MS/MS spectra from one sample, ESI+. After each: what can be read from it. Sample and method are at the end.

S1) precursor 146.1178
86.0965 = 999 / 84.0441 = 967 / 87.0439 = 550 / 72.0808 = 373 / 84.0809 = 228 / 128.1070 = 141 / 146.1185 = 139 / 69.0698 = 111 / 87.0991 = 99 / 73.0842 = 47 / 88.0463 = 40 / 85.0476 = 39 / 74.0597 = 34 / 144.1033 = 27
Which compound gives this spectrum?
Ion formula C7H16NO2+; adduct and structure open. tR 16 s.
Annotated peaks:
  69.0698 C5H9+ (C2H7NO2 lost)
  72.0808 C4H10N+ (C3H6O2 lost)
  84.0441 C4H6NO+ (C3H10O lost)
  84.0809 C5H10N+ (C2H6O2 lost)
  86.0965 C5H12N+ (C2H4O2 lost)
  87.0439 C4H7O2+ (C3H9N lost)
  128.1070 C7H14NO+ (H2O lost)
  146.1185 C7H16NO2+ (precursor)

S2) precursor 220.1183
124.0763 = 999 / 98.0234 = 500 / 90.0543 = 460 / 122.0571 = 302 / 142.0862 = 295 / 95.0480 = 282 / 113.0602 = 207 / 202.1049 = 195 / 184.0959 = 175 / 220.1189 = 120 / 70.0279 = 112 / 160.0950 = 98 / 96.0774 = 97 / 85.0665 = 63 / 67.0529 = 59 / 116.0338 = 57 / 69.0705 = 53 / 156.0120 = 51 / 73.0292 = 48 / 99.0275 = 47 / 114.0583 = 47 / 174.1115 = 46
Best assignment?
C9H17NO5, seen as [M+H]+; assigned to pantothenic acid, CC(C)(CO)C(O)C(=O)NCCC(=O)O. Class: Organooxygen compounds. tR 37 s.
Annotated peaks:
  69.0705 C5H9+ (C4H9NO5 lost)
  70.0279 C3H4NO+ (C6H14O4 lost)
  73.0292 C3H5O2+ (C6H13NO3 lost)
  90.0543 C3H8NO2+ (C6H10O3 lost)
  98.0234 C4H4NO2+ (C5H14O3 lost)
  113.0602 C6H9O2+ (C3H9NO3 lost)
  116.0338 C4H6NO3+ (*C(=O)NCCC(=O)O)
  124.0763 C7H10NO+ (C2H8O4 lost)
  142.0862 C7H12NO2+ (C2H6O3 lost)
  184.0959 C9H14NO3+ (2 H2O lost)
  220.1189 C9H18NO5+ (precursor)
Ranked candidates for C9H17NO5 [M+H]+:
  pantothenic acid, CC(C)(CO)C(O)C(=O)NCCC(=O)O 93%
  not listed 7%

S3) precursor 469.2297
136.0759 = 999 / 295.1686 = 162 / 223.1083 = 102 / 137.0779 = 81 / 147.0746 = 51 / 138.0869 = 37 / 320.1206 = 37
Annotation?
Likely formula C21H32N4O8 ([M+H]+, ion C21H33N4O8+). Class: Polypeptides. tR 163 s.
Annotated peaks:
  136.0759 C8H10NO+
  223.1083 C11H15N2O3+

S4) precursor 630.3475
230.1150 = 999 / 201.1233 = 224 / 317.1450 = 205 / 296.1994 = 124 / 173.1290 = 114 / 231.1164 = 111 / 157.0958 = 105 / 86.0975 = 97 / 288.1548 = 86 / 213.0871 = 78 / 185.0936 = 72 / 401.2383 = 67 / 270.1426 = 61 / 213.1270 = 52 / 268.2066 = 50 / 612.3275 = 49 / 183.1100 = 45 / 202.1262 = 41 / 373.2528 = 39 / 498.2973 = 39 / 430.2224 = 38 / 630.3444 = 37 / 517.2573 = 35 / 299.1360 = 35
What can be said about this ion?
Likely formula C27H47N7O10 ([M+H]+, ion C27H48N7O10+). Class: Polypeptides. tR 175 s.
Annotated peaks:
  173.1290 C8H17N2O2+
  201.1233 C9H17N2O3+
  213.0871 C9H13N2O4+
  213.1270 C15H17O+
  230.1150 C10H12N7+
  268.2066 C19H26N+
  288.1548 C12H22N3O5+
  296.1994 C18H24N4+•
  630.3444 C27H48N7O10+ (precursor)

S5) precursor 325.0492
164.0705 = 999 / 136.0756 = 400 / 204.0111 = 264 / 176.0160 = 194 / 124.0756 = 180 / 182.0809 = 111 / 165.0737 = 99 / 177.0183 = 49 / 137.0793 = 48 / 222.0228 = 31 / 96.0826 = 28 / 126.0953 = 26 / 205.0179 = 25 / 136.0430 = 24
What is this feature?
Level 4: C13H12N2O6S | [M+H]+. tR 188 s.
Annotated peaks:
  124.0756 C7H10NO+
  136.0756 C8H10NO+ (C5H3NO5S lost)
  164.0705 C9H10NO2+ (C4H3NO4S lost)
  176.0160 C9H6NOS+ (C4H7NO5 lost)
  204.0111 C10H6NO2S+ (C3H7NO4 lost)

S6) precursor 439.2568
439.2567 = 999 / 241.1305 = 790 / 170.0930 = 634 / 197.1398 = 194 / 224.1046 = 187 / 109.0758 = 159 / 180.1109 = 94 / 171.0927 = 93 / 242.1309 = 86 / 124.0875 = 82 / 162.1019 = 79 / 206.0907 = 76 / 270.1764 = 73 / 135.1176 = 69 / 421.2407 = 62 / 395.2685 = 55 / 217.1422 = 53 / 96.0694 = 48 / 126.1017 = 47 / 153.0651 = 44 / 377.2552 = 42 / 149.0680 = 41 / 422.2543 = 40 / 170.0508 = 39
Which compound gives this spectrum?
Likely formula C21H34N4O6 ([M+H]+, ion C21H35N4O6+). tR 201 s.
Annotated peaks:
  109.0758 C6H9N2+
  124.0875 C6H10N3+
  126.1017 C6H12N3+
  135.1176 C10H15+
  153.0651 C7H9N2O2+
  162.1019 C9H12N3+
  170.0930 C7H12N3O2+
  171.0927 C11H11N2+
  197.1398 C9H17N4O+
  224.1046 C12H16O4+•
  241.1305 C10H17N4O3+ (C11H18O3 lost)
  377.2552 C20H33N4O3+ (CH2O3 lost)
  439.2567 C21H35N4O6+ (precursor)

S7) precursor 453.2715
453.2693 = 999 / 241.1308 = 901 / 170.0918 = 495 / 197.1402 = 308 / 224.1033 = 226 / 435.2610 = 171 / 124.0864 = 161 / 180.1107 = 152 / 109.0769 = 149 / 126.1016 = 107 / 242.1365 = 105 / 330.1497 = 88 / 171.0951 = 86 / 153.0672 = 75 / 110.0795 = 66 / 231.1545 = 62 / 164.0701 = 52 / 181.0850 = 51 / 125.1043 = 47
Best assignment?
Likely formula C22H36N4O6 ([M+H]+, ion C22H37N4O6+). Class: Peptidomimetics. tR 219 s.
Annotated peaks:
  109.0769 C6H9N2+
  124.0864 C6H10N3+
  164.0701 C9H10NO2+
  170.0918 C7H12N3O2+
  197.1402 C9H17N4O+
  224.1033 C10H14N3O3+
  241.1308 C12H19NO4+•
  435.2610 C22H35N4O5+ (H2O lost)
  453.2693 C22H37N4O6+ (precursor)
Ranked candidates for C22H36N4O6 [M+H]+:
  Cn1cncc1CC(NC(=O)CCNC(=O)CCCCCCCCCCC(=O)O)C(=O)O (in silico) 22%
  not listed 78%

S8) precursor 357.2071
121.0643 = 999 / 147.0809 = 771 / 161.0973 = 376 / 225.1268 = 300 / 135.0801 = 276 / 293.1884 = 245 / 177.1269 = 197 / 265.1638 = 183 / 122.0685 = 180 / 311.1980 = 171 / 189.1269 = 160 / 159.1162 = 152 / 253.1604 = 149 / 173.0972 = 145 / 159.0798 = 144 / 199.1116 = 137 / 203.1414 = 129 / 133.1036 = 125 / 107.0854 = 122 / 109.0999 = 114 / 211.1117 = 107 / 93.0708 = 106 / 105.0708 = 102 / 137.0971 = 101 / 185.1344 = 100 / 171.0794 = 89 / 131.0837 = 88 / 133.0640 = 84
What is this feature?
Ion formula C22H29O4+; adduct and structure open. Class: Steroids and steroid derivatives. tR 277 s.
Annotated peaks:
  93.0708 C7H9+
  105.0708 C8H9+
  107.0854 C8H11+
  121.0643 C8H9O+
  133.0640 C9H9O+
  135.0801 C9H11O+
  137.0971 C9H13O+
  147.0809 C10H11O+
  159.0798 C11H11O+ (C11H18O3 lost)
  159.1162 C12H15+ (C10H14O4 lost)
  177.1269 C12H17O+ (C10H12O3 lost)
  189.1269 C13H17O+ (C9H12O3 lost)
  199.1116 C14H15O+ (C8H14O3 lost)
  211.1117 C15H15O+ (C7H14O3 lost)
  225.1268 C16H17O+ (C6H12O3 lost)

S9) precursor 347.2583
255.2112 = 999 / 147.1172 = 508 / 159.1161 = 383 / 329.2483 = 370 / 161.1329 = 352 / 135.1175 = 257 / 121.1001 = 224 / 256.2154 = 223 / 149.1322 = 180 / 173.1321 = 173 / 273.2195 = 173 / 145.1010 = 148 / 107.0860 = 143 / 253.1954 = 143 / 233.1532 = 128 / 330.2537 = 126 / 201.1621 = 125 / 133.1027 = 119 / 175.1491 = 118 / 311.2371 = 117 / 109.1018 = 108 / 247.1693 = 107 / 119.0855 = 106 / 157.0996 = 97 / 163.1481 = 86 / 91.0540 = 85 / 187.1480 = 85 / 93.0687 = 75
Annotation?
Ion formula C22H35O3+; adduct and structure open. Class: Steroids and steroid derivatives. tR 292 s.
Annotated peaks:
  91.0540 C7H7+
  107.0860 C8H11+
  109.1018 C8H13+
  119.0855 C9H11+
  135.1175 C10H15+
  145.1010 C11H13+
  147.1172 C11H15+
  149.1322 C11H17+ (C11H18O3 lost)
  159.1161 C12H15+ (C10H20O3 lost)
  161.1329 C12H17+ (C10H18O3 lost)
  163.1481 C12H19+ (C10H16O3 lost)
  173.1321 C13H17+ (C9H18O3 lost)
  175.1491 C13H19+ (C9H16O3 lost)
  187.1480 C14H19+ (C8H16O3 lost)
  233.1532 C15H21O2+ (C7H14O lost)
  247.1693 C16H23O2+ (C6H12O lost)
  253.1954 C19H25+ (C3H10O3 lost)
  255.2112 C19H27+ (C3H8O3 lost)
  311.2371 C22H31O+ (2 H2O lost)
  329.2483 C22H33O2+ (H2O lost)
Ranked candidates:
  CC1C(=O)OC2CC3C4CCC5CC(O)CCC5(C)C4CCC3(C)C21 as [M+H]+ 13%
  Dinordeoxycholic acid, CC(C(=O)O)C1CCC2C3CCC4CC(O)CCC4(C)C3CC(O)C12C as [M+H-H2O]+ 6%
  Bis-nor-chenodeoxycholic-acid, CC(C(=O)O)C1CCC2C3C(O)CC4CC(O)CCC4(C)C3CCC12C as [M+H-H2O]+ 4%
  not listed 77%

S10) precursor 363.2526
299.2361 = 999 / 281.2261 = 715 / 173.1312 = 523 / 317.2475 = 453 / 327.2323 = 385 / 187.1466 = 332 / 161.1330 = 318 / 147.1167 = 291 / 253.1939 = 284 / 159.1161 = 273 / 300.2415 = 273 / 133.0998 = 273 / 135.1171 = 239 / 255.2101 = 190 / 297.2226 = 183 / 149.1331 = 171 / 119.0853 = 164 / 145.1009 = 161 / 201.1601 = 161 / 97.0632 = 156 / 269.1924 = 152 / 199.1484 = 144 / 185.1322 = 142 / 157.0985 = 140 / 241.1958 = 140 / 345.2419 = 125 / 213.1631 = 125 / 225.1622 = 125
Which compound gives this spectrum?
Ion formula C22H35O4+; adduct and structure open. Class: Steroids and steroid derivatives. tR 295 s.
Annotated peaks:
  119.0853 C9H11+
  135.1171 C10H15+
  145.1009 C11H13+
  147.1167 C11H15+
  149.1331 C11H17+
  159.1161 C12H15+
  161.1330 C12H17+
  185.1322 C14H17+ (C8H18O4 lost)
  199.1484 C15H19+ (C7H16O4 lost)
  213.1631 C16H21+ (C6H14O4 lost)
  241.1958 C18H25+ (C4H10O4 lost)
  255.2101 C19H27+ (C3H8O4 lost)
  281.2261 C21H29+ (CH6O4 lost)
  299.2361 C21H31O+ (CH2O2 + H2O lost)
  317.2475 C21H33O2+ (CH2O2 lost)
  327.2323 C22H31O2+ (2 H2O lost)
  345.2419 C22H33O3+ (H2O lost)
Ranked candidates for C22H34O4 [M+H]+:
  CC(=O)C1CCC2C3CCC4(C(=O)O)CC(O)CCC4(C)C3CCC12C 6%
  CC(=O)C1(O)CCC2C3CCC4CC(OC=O)CCC4(C)C3CCC21C (in silico) 6%
  CC(C(=O)O)C1CCC2C3CCC4CC(O)CCC4(C)C3C(=O)CC12C 6%
  not listed 82%

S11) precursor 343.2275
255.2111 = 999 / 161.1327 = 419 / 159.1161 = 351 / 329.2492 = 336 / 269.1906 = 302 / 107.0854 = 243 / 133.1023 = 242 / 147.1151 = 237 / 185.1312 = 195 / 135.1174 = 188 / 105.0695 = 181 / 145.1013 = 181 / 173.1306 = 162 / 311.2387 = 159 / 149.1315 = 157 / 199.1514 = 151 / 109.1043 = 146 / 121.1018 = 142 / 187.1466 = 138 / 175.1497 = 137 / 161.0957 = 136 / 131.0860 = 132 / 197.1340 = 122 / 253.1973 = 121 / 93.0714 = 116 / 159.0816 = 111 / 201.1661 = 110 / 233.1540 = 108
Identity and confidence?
Ion formula C22H31O3+; adduct and structure open. tR 298 s.
Annotated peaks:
  105.0695 C8H9+
  107.0854 C8H11+
  121.1018 C9H13+
  131.0860 C10H11+
  135.1174 C10H15+
  145.1013 C11H13+ (C11H18O3 lost)
  159.1161 C12H15+ (C10H16O3 lost)
  161.0957 C11H13O+ (C11H18O2 lost)
  161.1327 C12H17+ (C10H14O3 lost)
  233.1540 C15H21O2+ (C7H10O lost)
  255.2111 C19H27+ (C3H4O3 lost)
  269.1906 C19H25O+ (C3H6O2 lost)

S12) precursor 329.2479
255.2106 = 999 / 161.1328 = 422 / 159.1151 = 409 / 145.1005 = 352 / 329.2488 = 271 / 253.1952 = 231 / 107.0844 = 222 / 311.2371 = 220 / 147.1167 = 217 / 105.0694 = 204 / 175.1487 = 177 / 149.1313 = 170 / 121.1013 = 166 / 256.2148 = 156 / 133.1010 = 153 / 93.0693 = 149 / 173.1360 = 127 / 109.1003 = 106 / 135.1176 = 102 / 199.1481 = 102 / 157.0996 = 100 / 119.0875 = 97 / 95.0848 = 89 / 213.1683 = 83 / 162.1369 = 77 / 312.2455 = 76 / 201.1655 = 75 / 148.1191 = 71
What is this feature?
Ion formula C22H33O2+; adduct and structure open. Class: Steroids and steroid derivatives. tR 300 s.
Annotated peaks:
  93.0693 C7H9+
  95.0848 C7H11+
  105.0694 C8H9+
  109.1003 C8H13+
  121.1013 C9H13+
  133.1010 C10H13+ (C12H20O2 lost)
  135.1176 C10H15+ (C12H18O2 lost)
  145.1005 C11H13+ (C11H20O2 lost)
  147.1167 C11H15+ (C11H18O2 lost)
  161.1328 C12H17+ (C10H16O2 lost)
  175.1487 C13H19+ (C9H14O2 lost)
  199.1481 C15H19+ (C7H14O2 lost)
  253.1952 C19H25+ (C3H8O2 lost)
  255.2106 C19H27+ (C3H6O2 lost)
  311.2371 C22H31O+ (H2O lost)
  329.2488 C22H33O2+ (precursor)

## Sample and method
Sample origin: Acinonyx jubatus
MS platform: maXis
Preparation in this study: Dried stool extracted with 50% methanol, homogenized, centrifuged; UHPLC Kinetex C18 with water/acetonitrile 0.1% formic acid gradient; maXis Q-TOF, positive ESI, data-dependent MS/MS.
Run details: material: feces; health: healthy; time: day 3 of diet change
Data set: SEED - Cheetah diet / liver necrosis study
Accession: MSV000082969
